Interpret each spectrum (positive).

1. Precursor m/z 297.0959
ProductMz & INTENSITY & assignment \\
183.065 & 100.0 & C9H11O4+ (C5H6O3 lost) \\
139.039 & 73.1 & C7H7O3+ (C7H10O4 lost) \\
203.106 & 14.6 &  \\
83.049 & 10.8 & C5H7O+ \\
297.098 & 5.4 & C14H17O7+ (precursor) \\
184.068 & 5.0 &  \\
81.070 & 4.3 & C6H9+ \\
140.042 & 4.0 &  \\
251.127 & 3.9 &  \\
265.106 & 3.9 &  \\
95.085 & 3.7 &  \\
279.231 & 3.5 &  \\
149.132 & 3.0 &  \\
189.090 & 2.9 &  \\
233.117 & 2.9 &  \\
204.109 & 2.8 &  \\
109.101 & 2.8 &  \\
99.080 & 2.7 &  \\
251.091 & 2.7 &  \\
107.085 & 2.7 &  \\
71.085 & 2.6 &  \\
69.070 & 2.3 &  \\
Assignment: Level 4: C14H17O7+. Eluted at 4.3 min.

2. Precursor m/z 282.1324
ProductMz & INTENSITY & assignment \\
139.039 & 100.0 & C7H7O3+ (C7H13NO2 lost) \\
203.106 & 81.2 & C13H15O2+ (CH5NO3 lost) \\
223.096 & 35.6 & C12H15O4+ (C2H5NO lost) \\
207.101 & 33.8 & C12H15O3+ (C2H5NO2 lost) \\
251.127 & 27.9 &  \\
139.075 & 24.2 & C8H11O2+ (C6H9NO3 lost) \\
265.107 & 22.1 & C14H17O5+ (NH3 lost) \\
209.117 & 21.8 & C12H17O3+ (C2H3NO2 lost) \\
167.070 & 21.0 & C9H11O3+ (C5H9NO2 lost) \\
183.065 & 19.1 & C9H11O4+ (C5H9NO lost) \\
83.049 & 18.7 & C5H7O+ (C9H13NO4 lost) \\
239.127 & 17.8 & C13H19O4+ (HNCO lost) \\
238.119 & 17.2 & C13H18O4+• \\
247.096 & 11.5 & C14H15O4+ (H2O + NH3 lost) \\
165.091 & 11.1 & C10H13O2+ (C4H7NO3 lost) \\
111.080 & 10.6 & C7H11O+ (C7H9NO4 lost) \\
141.054 & 10.5 & C7H9O3+ (C7H11NO2 lost) \\
233.117 & 9.3 &  \\
179.106 & 6.6 & C11H15O2+ (C3H5NO3 lost) \\
177.090 & 6.6 & C11H13O2+ (C3H7NO3 lost) \\
255.170 & 6.3 &  \\
147.080 & 6.2 & C10H11O+ (C4H9NO4 lost) \\
Assignment: Likely formula C14H16O5 ([M+NH4]+, ion C14H20NO5+). Estimated probability 0.94. Eluted at 4.3 min.

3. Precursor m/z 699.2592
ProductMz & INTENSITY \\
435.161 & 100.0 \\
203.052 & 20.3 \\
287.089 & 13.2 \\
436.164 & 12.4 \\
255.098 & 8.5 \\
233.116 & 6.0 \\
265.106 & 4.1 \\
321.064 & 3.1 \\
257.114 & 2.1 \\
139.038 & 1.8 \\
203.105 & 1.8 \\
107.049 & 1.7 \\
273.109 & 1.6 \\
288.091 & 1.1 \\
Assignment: Unassigned. Eluted at 4.3 min.

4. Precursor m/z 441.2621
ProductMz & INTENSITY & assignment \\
423.252 & 100.0 & C27H35O4+ (H2O lost) \\
121.064 & 75.8 & C8H9O+ \\
441.261 & 53.7 & C27H37O5+ (precursor) \\
405.241 & 33.9 & C27H33O3+ (2 H2O lost) \\
179.106 & 32.5 & C11H15O2+ \\
109.065 & 30.8 & C7H9O+ \\
187.075 & 25.1 & C12H11O2+ \\
107.049 & 24.9 & C7H7O+ \\
85.065 & 24.3 & C5H9O+ \\
189.091 & 22.1 & C12H13O2+ \\
424.254 & 19.7 &  \\
263.142 & 17.8 & C19H19O+ (C8H18O4 lost) \\
113.059 & 17.4 & C6H9O2+ \\
281.153 & 17.2 & C19H21O2+ (C8H16O3 lost) \\
123.080 & 16.5 & C8H11O+ \\
159.080 & 14.2 & C11H11O+ \\
309.184 & 12.7 & C21H25O2+ (C6H12O3 lost) \\
161.096 & 12.7 & C11H13O+ \\
173.096 & 11.2 & C12H13O+ \\
95.049 & 10.2 & C6H7O+ \\
327.194 & 10.1 & C21H27O3+ (C6H10O2 lost) \\
329.174 & 9.7 & C20H25O4+ (C7H12O lost) \\
Assignment: The ion is C27H37O5+. Estimated probability 1.00. Eluted at 4.3 min.

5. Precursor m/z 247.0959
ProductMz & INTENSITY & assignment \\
247.096 & 100.0 & C14H15O4+ (precursor) \\
139.039 & 94.9 & C7H7O3+ (C7H8O lost) \\
135.044 & 25.5 & C8H7O2+ (C6H8O2 lost) \\
83.049 & 25.4 & C5H7O+ (C9H8O3 lost) \\
219.101 & 12.0 & C13H15O3+ (CO lost) \\
159.080 & 9.8 & C11H11O+ (C3H4O3 lost) \\
191.106 & 6.9 & C12H15O2+ (C2O2 lost) \\
203.106 & 5.3 & C13H15O2+ (CO2 lost) \\
131.085 & 5.1 & C10H11+ (C4H4O4 lost) \\
187.075 & 4.6 & C12H11O2+ (C2H4O2 lost) \\
140.042 & 3.7 &  \\
111.044 & 3.1 &  \\
163.111 & 3.0 &  \\
215.070 & 2.9 &  \\
107.049 & 2.5 &  \\
229.085 & 2.4 &  \\
188.083 & 2.3 &  \\
173.096 & 2.0 &  \\
160.088 & 1.4 &  \\
143.085 & 1.4 &  \\
201.090 & 1.3 &  \\
79.054 & 1.3 &  \\
Assignment: The ion is C14H15O4+. Estimated probability 1.00. Eluted at 4.4 min.

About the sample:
Species: Alternaria
MS platform: Q Exactive
Material: fungal culture extract
Method: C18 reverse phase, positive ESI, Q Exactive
Time: 3 weeks
Extract: ethyl acetate
Data set: Chemical and Genetic Fungal Diversity
